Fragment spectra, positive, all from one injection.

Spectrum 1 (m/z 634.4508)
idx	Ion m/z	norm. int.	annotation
1	71.0845	2	C5H11+
2	89.0602	12	C4H9O2+
3	121.0642	2	C8H9O+
4	133.0859	13	C6H13O3+
5	147.0813	4	C10H11O+
6	165.0914	4	C10H13O2+
7	171.0801	4	C12H11O+
8	177.1111	8	C8H17O4+
9	221.1358	5
10	235.1486	3	C18H19+
11	247.2056	9	C17H27O+
12	265.1628	4	C12H25O6+
13	273.2222	2	C19H29O+
14	291.2311	16	C19H31O2+
15	320.2590	9	C20H34NO2+
16	335.2585	5	C21H35O3+
17	337.2398	2
18	385.2106	2	C16H33O10+
19	491.2876	4	C24H43O10+
20	617.4066	22
21	617.4316	29	C33H61O10+ (loss of NH3)
22	634.4525	100	C33H64NO10+ precursor
The ion is C33H64NO10+. Likely class: Phenol ethers. Elutes at 7.6 min.

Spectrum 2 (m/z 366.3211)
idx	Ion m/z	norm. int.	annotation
1	41.0403	7	C3H5+
2	45.0373	32
3	57.0712	4	C4H9+
4	71.0866	34	C5H11+
5	83.0834	5
6	89.0596	100
7	107.0512	22
8	133.0638	34
9	133.0853	71
10	195.1211	37	C8H19O5+
11	349.2804	25
12	349.3016	50
C19H44NO5+; most likely C19H40O5 as [M+NH4]+. No structure assigned. Likely class: Organooxygen compounds. Elutes at 7.7 min.
Structure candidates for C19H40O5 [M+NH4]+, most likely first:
- 2-[2-[2-(2-undecoxyethoxy)ethoxy]ethoxy]ethanol, CCCCCCCCCCCOCCOCCOCCOCCO, p=0.50
- 2-[2-[2-[2-(9-methyldecoxy)ethoxy]ethoxy]ethoxy]ethanol, CC(C)CCCCCCCCOCCOCCOCCOCCO, p=0.04
- other, p=0.46

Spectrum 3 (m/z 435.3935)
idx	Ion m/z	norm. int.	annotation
1	69.0727	3
2	81.0700	4
3	89.0619	5
4	93.0705	2
5	95.0441	2
6	95.0850	2
7	97.1026	3
8	107.0534	2
9	109.0995	13	C8H13+
10	111.0809	2
11	111.1204	3
12	119.0855	5	C9H11+
13	123.1195	4
14	133.0849	8
15	135.1162	3
16	136.1093	3
17	154.1214	100	C9H16NO+
18	171.1473	67	C9H19N2O+
19	239.1539	7
20	417.3661	3
21	418.3521	5
22	418.3680	11	C27H48NO2+ (loss of NH3)
The ion is C27H51N2O2+. Elutes at 8.6 min.

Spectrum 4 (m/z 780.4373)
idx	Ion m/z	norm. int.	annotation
1	85.0669	15
2	127.0397	24	C6H7O3+
3	211.0978	100	C11H15O4+
4	295.1532	11	C16H23O5+
5	305.1823	6
6	331.1712	53	C23H23O2+
7	377.2467	25	C26H33O2+
8	451.2298	20
9	499.3025	43
The ion is C37H66NO16+. Likely class: Saccharolipids. Elutes at 7.9 min.

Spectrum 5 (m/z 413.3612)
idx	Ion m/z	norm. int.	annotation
1	55.0568	4
2	57.0718	5
3	69.0717	7
4	71.0862	6	C5H11+
5	81.0713	7	C6H9+
6	83.0867	8	C6H11+
7	85.1022	4	C6H13+
8	93.0706	4	C7H9+
9	95.0863	6	C7H11+
10	97.1017	9	C7H13+
11	107.0854	5	C8H11+
12	109.1015	7	C8H13+
13	123.1176	4	C9H15+
14	135.1163	6	C10H15+
15	151.1476	4	C11H19+
16	163.1482	3	C12H19+
17	177.1616	5
18	303.3079	4
19	321.3167	11	C22H41O+ (loss of C3H8O3)
20	395.3508	16	C25H47O3+ (loss of H2O)
21	395.3711	5
22	413.3631	100	C25H49O4+ precursor
The ion is C25H49O4+. Elutes at 8.6 min.

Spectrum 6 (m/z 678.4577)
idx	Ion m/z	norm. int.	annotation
1	81.0697	7	C6H9+
2	109.1013	18	C8H13+
3	135.1144	11
4	173.1289	11
5	175.1443	7
6	189.1626	24	C14H21+
7	207.1812	7
8	215.1784	8	C16H23+
9	219.1771	7
10	239.1756	13
11	257.2258	12	C19H29+
12	313.2425	9
13	325.2546	7	C23H33O+
14	421.3467	67	C30H45O+
15	439.3564	40	C30H47O2+
16	481.3484	11	C28H49O6+
17	481.3734	47	C25H53O8+
18	541.3752	29	C30H53O8+
19	541.3927	49	C34H53O5+
20	601.4103	100	C36H57O7+ (loss of C2H7NO2)
21	661.4232	20
22	678.4496	39	C38H64NO9+ precursor
C38H64NO9+; most likely C38H60O9 as [M+NH4]+. No structure assigned. Elutes at 7.8 min.

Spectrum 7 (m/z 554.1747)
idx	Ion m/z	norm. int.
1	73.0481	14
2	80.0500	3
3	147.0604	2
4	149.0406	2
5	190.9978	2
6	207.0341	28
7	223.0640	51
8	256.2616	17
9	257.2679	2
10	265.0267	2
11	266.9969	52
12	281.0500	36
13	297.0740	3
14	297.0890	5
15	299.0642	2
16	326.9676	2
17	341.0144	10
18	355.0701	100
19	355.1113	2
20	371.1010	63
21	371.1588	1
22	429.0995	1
Not annotated. Elutes at 8.7 min.

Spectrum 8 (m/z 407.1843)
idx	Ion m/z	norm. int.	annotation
1	69.0713	8	C5H9+
2	81.0717	4
3	107.0490	4
4	153.0177	91	C7H5O4+
5	179.0328	25	C9H7O4+
6	195.0778	11
7	197.0990	10
8	198.0678	7
9	199.1092	18
10	213.0890	32	C14H13O2+
11	237.0890	11	C16H13O2+
12	287.1063	10	C20H15O2+
13	290.1117	6
14	291.0920	19
15	309.1155	6
16	317.0830	6
17	318.0936	4
18	333.1118	100	C21H17O4+ (loss of C4H10O)
19	339.1204	14	C20H19O5+ (loss of C5H8)
20	339.1314	8
21	351.1214	58	C21H19O5+ (loss of C4H8)
22	407.1888	54	C25H27O5+ precursor
C25H27O5+; most likely C25H26O5 as [M+H]+. No structure assigned. Likely class: Flavonoids. Elutes at 7.7 min.
Structure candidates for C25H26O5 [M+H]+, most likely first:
- Sigmoidin E, CC(C)=CCc1cc(C2CC(=O)c3c(O)cc(O)cc3O2)cc2c1OC(C)(C)C=C2, p=0.46
- other, p=0.54

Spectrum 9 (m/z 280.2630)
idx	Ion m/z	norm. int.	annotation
1	55.0560	55
2	57.0714	14	C4H9+
3	67.0551	71	C5H7+
4	69.0706	61	C5H9+
5	79.0549	35	C6H7+
6	81.0704	100	C6H9+
7	83.0855	45	C6H11+
8	91.0548	35	C7H7+
9	93.0701	31	C7H9+
10	95.0849	93	C7H11+
11	97.0999	21	C7H13+
12	105.0688	28	C8H9+
13	107.0846	23	C8H11+
14	109.0995	49	C8H13+
15	119.0843	27	C9H11+
16	121.0989	21
17	123.1159	17	C9H15+
18	133.0990	31
19	147.1159	18	C11H15+
20	245.2241	40	C18H29+ (loss of H2O + NH3)
21	263.2331	21
22	280.2617	14	C18H34NO+ precursor
Level 3: related to FA 18:1 amide, with -H2 (-2.0157 Da). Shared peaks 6, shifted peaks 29. That gives C18H33NO ([M+H]+). Most simply two fewer hydrogens (one more ring or double bond), position undetermined. The formula is firmer than the structure. Elutes at 7.3 min.

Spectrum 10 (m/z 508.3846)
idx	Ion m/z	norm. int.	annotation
1	71.0866	3
2	81.0705	3
3	83.0887	2
4	95.0902	4
5	105.0664	2
6	106.0766	5
7	109.1032	3
8	121.1046	2
9	123.1164	2
10	139.1098	3
11	177.1640	5	C13H21+
12	189.1636	7	C14H21+
13	289.2540	4
14	325.2606	4
15	325.2766	25
16	381.2995	62	C23H41O4+
17	399.2985	5
18	399.3144	24	C23H43O5+
19	455.3347	7	C26H47O6+ (loss of 2 H2O + NH3)
20	462.1816	16
21	473.3480	100	C26H49O7+ (loss of H2O + NH3)
22	491.2142	2
C26H54NO8+; most likely C26H50O8 as [M+NH4]+. No structure assigned. Likely class: Glycerolipids. Elutes at 7.5 min.
Structure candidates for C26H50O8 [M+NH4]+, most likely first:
- bis(2,3-dihydroxypropyl) icosanedioate, O=C(CCCCCCCCCCCCCCCCCCC(=O)OCC(O)CO)OCC(O)CO, p=0.44
- O=C(CCCCCCCCCCCCCCCCCCC(=O)OC(CO)CO)OC(CO)CO (in silico), p=0.06
- bis(2,3-dihydroxypropyl) 2-ethyloctadecanedioate, CCC(CCCCCCCCCCCCCCCC(=O)OCC(O)CO)C(=O)OCC(O)CO, p=0.03
- other, p=0.47

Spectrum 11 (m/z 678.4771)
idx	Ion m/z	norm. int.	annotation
1	87.0473	2
2	89.0595	7	C4H9O2+
3	121.0660	2	C8H9O+
4	131.0706	2	C6H11O3+
5	133.0859	13	C6H13O3+
6	163.1077	2
7	165.0936	2
8	177.1125	5	C8H17O4+
9	221.1437	2
10	235.1312	2	C14H19O3+
11	247.2055	7	C17H27O+
12	273.2249	2
13	291.2296	9	C19H31O2+
14	307.2594	6
15	324.2927	4	C20H38NO2+
16	335.2569	2	C21H35O3+
17	381.2277	2
18	381.3008	1
19	535.3036	4
20	661.4514	36	C35H65O11+ (loss of NH3)
21	661.4987	3
22	678.4774	100	C35H68NO11+ precursor
C35H68NO11+; most likely C35H64O11 as [M+NH4]+. No structure assigned. Elutes at 7.5 min.
Structure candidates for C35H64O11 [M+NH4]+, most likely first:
- CCCCCCCCCc1ccc(OCCOCCOCCOCCOCCOCCOCCOCCOCCOCCO)cc1, p=0.49
- CCCCCCCCCc1ccccc1OCCOCCOCCOCCOCCOCCOCCOCCOCCOCCO, p=0.09
- CCC(C)CCC(CC)c1ccc(OCCOCCOCCOCCOCCOCCOCCOCCOCCOCCO)cc1, p=0.04
- CC(C)C(C)CC(C)(C)c1ccc(OCCOCCOCCOCCOCCOCCOCCOCCOCCOCCO)cc1, p=0.04
- other, p=0.34

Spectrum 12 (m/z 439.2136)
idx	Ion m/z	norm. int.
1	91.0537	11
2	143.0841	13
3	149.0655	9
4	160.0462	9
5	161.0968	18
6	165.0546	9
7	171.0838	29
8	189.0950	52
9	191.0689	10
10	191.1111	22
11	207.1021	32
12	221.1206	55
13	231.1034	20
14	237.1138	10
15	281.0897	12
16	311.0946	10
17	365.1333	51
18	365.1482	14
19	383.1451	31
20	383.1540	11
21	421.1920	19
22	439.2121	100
Not annotated. Elutes at 6.4 min.

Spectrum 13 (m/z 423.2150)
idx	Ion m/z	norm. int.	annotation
1	68.9977	3
2	107.0497	4
3	135.0432	9	C8H7O2+
4	137.0592	6	C8H9O2+
5	145.1011	4
6	147.0445	3
7	149.0592	24	C9H9O2+
8	165.0546	11	C9H9O3+
9	173.0964	14	C12H13O+
10	177.0544	7	C10H9O3+
11	189.0892	3
12	191.1066	100	C12H15O2+
13	215.1076	8	C14H15O2+
14	221.1164	23	C13H17O3+
15	269.0756	3
16	281.0827	4	C17H13O4+
17	298.0815	3
18	299.0926	11	C17H15O5+
19	311.0885	12	C18H15O5+
20	354.1425	3
21	367.1540	47	C22H23O5+ (loss of C4H8)
22	423.2145	26	C26H31O5+ precursor
The ion is C26H31O5+. Likely class: Isoflavonoids. Elutes at 7.0 min.

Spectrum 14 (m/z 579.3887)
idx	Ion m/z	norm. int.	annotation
1	89.0399	2
2	117.0315	8
3	145.0283	29	C9H5O2+
4	177.0540	100	C10H9O3+
5	193.1573	1
6	245.2196	4
7	324.2364	8
8	561.3792	47	C33H53O7+ (loss of H2O)
C33H55O8+; most likely C33H54O8 as [M+H]+. No structure assigned. Likely class: Cinnamic acids and derivatives. Elutes at 8.7 min.
Structure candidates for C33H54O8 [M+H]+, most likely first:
- COc1cc(C=CC(=O)OCCCCCCCCCCCCCCCCCCCC(=O)OCC(O)CO)ccc1O (in silico), p=0.20
- other, p=0.80

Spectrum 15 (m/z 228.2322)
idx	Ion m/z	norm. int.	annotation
1	41.0420	12
2	43.0571	18
3	44.0160	4
4	55.0560	5
5	57.0339	2	C3H5O+
6	57.0713	14	C4H9+
7	67.0572	2
8	69.0712	6	C5H9+
9	71.0493	5	C4H7O+
10	71.0866	5	C5H11+
11	72.0456	3	C3H6NO+
12	74.0605	11	C3H8NO+
13	81.0700	2	C6H9+
14	85.1012	3	C6H13+
15	88.0758	37	C4H10NO+
16	95.0849	2	C7H11+
17	97.0632	2	C6H9O+
18	100.0782	2
19	102.0907	24	C5H12NO+
20	116.1072	9	C6H14NO+
21	130.1227	4	C7H16NO+ (loss of C7H14)
22	228.2300	100	C14H30NO+ precursor
The ion is C14H30NO+. Likely class: Fatty Acyls. May be an in-source fragment. Elutes at 8.0 min.

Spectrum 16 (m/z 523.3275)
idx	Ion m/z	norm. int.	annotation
1	89.0390	6	C7H5+
2	105.0700	5	C8H9+
3	107.0865	4	C8H11+
4	117.0339	2
5	128.1417	3
6	145.0294	31	C9H5O2+
7	149.0609	4	C9H9O2+
8	165.1717	5
9	177.0540	100	C10H9O3+
10	244.1516	10
11	251.0978	4
12	263.2395	6	C18H31O+
13	272.2590	7
14	280.2697	19
15	396.3058	4
16	488.3069	2
17	505.3134	30	C29H45O7+ (loss of H2O)
18	505.3442	9
19	523.3232	12	C29H47O8+ precursor
The ion is C29H47O8+. Likely class: Cinnamic acids and derivatives. Elutes at 7.6 min.
Structure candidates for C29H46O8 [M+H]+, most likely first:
- COc1cc(C=CC(=O)OCCCCCCCCCCCCCCCC(=O)OC(CO)CO)ccc1O, p=0.15
- COc1cc(C=CC(=O)OCCCCCCCCCCCCCCCC(=O)OCC(O)CO)ccc1O (in silico), p=0.06
- other, p=0.79

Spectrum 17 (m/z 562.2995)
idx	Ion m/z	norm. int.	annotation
1	103.0562	10
2	119.0438	13
3	131.0485	100	C9H7O+
4	147.0476	16
5	151.0748	10	C9H11O2+
6	161.0598	89	C10H9O2+
7	163.0749	72	C10H11O2+
8	173.0815	22	C8H13O4+
9	179.0700	96	C10H11O3+
10	187.0753	11	C12H11O2+
11	199.0755	29	C13H11O2+
12	263.1203	17
13	276.0770	12
14	291.1008	85	C19H15O3+
15	318.1766	9
16	323.1266	52
17	393.1671	51
18	393.1805	23
19	425.2057	12
20	545.2401	12
21	545.2606	26
22	545.3342	27
The ion is C30H44NO9+. Elutes at 6.7 min.

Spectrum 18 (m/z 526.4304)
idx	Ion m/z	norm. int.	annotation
1	45.0358	9
2	87.0452	2
3	89.0601	39
4	133.0863	37
5	177.1099	13
6	221.1356	1
7	221.1420	3
8	239.1435	4
9	309.1843	4
10	327.1721	2
11	327.2015	100	C14H31O8+
12	508.3277	3
13	509.4059	11	C27H57O8+ (loss of NH3)
14	526.4311	41	C27H60NO8+ precursor
The ion is C27H60NO8+. Likely class: Organooxygen compounds. Elutes at 8.2 min.

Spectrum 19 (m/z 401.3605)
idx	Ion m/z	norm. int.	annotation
1	57.0702	25	C4H9+
2	67.0553	31	C5H7+
3	69.0712	46	C5H9+
4	80.0501	39
5	81.0697	64	C6H9+
6	83.0859	49	C6H11+
7	91.0538	27	C7H7+
8	95.0874	49
9	97.1014	67	C7H13+
10	109.1008	32	C8H13+
11	111.1156	35	C8H15+
12	121.1038	26
13	123.1148	29
14	133.0996	39	C10H13+
15	149.1289	35
16	151.1143	28
17	165.1241	32
18	175.1463	26	C13H19+
19	207.1816	29
20	329.3203	68	C24H41+ (loss of H8O4)
21	347.3340	100	C24H43O+ (loss of 3 H2O)
22	383.3493	51	C24H47O3+ (loss of H2O)
Tentative composition C24H49O4+. Elutes at 8.5 min.

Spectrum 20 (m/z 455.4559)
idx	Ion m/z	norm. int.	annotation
1	85.1027	1
2	88.0760	7	C4H10NO+
3	91.0521	2
4	93.0702	1
5	95.0900	2
6	107.0857	2
7	123.0780	1
8	185.1274	2
9	228.2337	100	C14H30NO+
10	240.2313	10	C15H30NO+
11	270.3132	2
12	284.3379	4
The ion is C28H59N2O2+. Elutes at 8.0 min.

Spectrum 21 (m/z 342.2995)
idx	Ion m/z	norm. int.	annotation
1	55.0581	24
2	57.0701	22	C4H9+
3	67.0586	11
4	69.0735	17
5	79.0551	16	C6H7+
6	81.0697	30	C6H9+
7	83.0843	24	C6H11+
8	85.0626	11
9	91.0544	15	C7H7+
10	95.0848	100	C7H11+
11	109.1000	48	C8H13+
12	119.0858	33	C9H11+
13	121.0953	36
14	131.0873	18
15	145.0956	15
16	147.1128	17
17	165.1193	20
18	183.1326	29
19	289.2467	21
20	297.2580	32
21	307.2662	78	C20H35O2+ (loss of H2O + NH3)
22	324.2920	28	C20H38NO2+ (loss of H2O)
The ion is C20H40NO3+. Elutes at 6.8 min.

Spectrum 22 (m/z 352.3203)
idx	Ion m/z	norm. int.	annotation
1	57.0723	10
2	67.0562	43
3	69.0709	23	C5H9+
4	71.0867	9	C5H11+
5	79.0544	13	C6H7+
6	81.0701	64	C6H9+
7	83.0860	30	C6H11+
8	93.0698	18	C7H9+
9	95.0857	60	C7H11+
10	97.0629	12
11	107.0845	19	C8H11+
12	109.1003	32	C8H13+
13	121.1020	19	C9H13+
14	123.1144	23
15	135.1154	17	C10H15+
16	145.0999	11	C11H13+
17	149.1329	9	C11H17+
18	161.1271	16
19	179.1375	11
20	209.1900	10	C14H25O+
21	317.2804	19	C22H37O+ (loss of H2O + NH3)
22	335.2929	100	C22H39O2+ (loss of NH3)
The ion is C22H42NO2+. Likely class: Fatty Acyls. Elutes at 8.2 min.

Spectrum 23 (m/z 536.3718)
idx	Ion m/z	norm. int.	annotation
1	86.0962	4
2	95.0855	4	C7H11+
3	97.0980	4
4	107.0860	4
5	121.1006	4
6	124.9997	5	C2H6O4P+
7	135.1169	4	C10H15+
8	147.0647	8	C6H11O4+
9	184.0727	100	C5H15NO4P+
10	247.2418	7	C18H31+
11	257.2667	4
12	265.0125	4
13	265.2521	24	C18H33O+
14	281.0522	29
15	283.2728	6
16	326.9722	8
17	339.2906	44	C21H39O3+
18	341.0316	6
19	357.3065	26
20	518.3944	4
21	519.2479	4
22	536.3698	42	C27H55NO7P+ precursor
Lipid: LPC 19:1 (C27H54NO7P, [M+H]+). Elutes at 8.6 min.

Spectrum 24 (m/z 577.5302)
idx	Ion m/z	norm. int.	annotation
1	81.0701	4	C6H9+
2	91.0534	4
3	95.0879	4
4	97.1006	4	C7H13+
5	100.0748	3
6	109.0980	8
7	121.1001	3
8	133.1040	3
9	137.1304	4
10	147.1180	3
11	165.1620	8	C12H21+
12	179.1800	6	C13H23+
13	193.0857	4	C11H13O3+
14	245.2261	23	C18H29+
15	263.2356	31
16	264.2358	3
17	280.2626	100	C18H34NO+
18	281.2560	4
19	297.2603	9	C22H33+
20	298.2626	4
21	320.2633	5
22	458.2276	3
Tentative composition C36H69N2O3+. Elutes at 7.1 min.

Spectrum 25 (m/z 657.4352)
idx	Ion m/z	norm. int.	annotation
1	105.0691	16	C8H9+
2	121.1020	13	C9H13+
3	135.1181	9	C10H15+
4	163.1120	15	C11H15O+
5	267.1208	55	C14H19O5+
6	323.1866	67	C18H27O5+
7	332.1886	28
8	342.1811	11
9	358.3018	11
10	377.3110	32
11	378.2446	6
12	415.1721	100	C23H27O7+
13	433.1775	24
14	471.2274	56
15	471.2485	10
16	489.2420	28
17	527.2800	46
18	527.3141	9
19	545.3165	54	C31H45O8+
20	621.4277	19
21	622.3964	19
22	639.6074	10
The ion is C39H61O8+. Another ion of the same compound would help confirm this. Elutes at 8.3 min.

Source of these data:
Source given for the study: unidentified soil organisms
Mass spectrometer: TripleTOF 5600
Material: soil
Method: positive mode, TripleTOF 5600
Project: Nitrogen deposition soil samples
Accession: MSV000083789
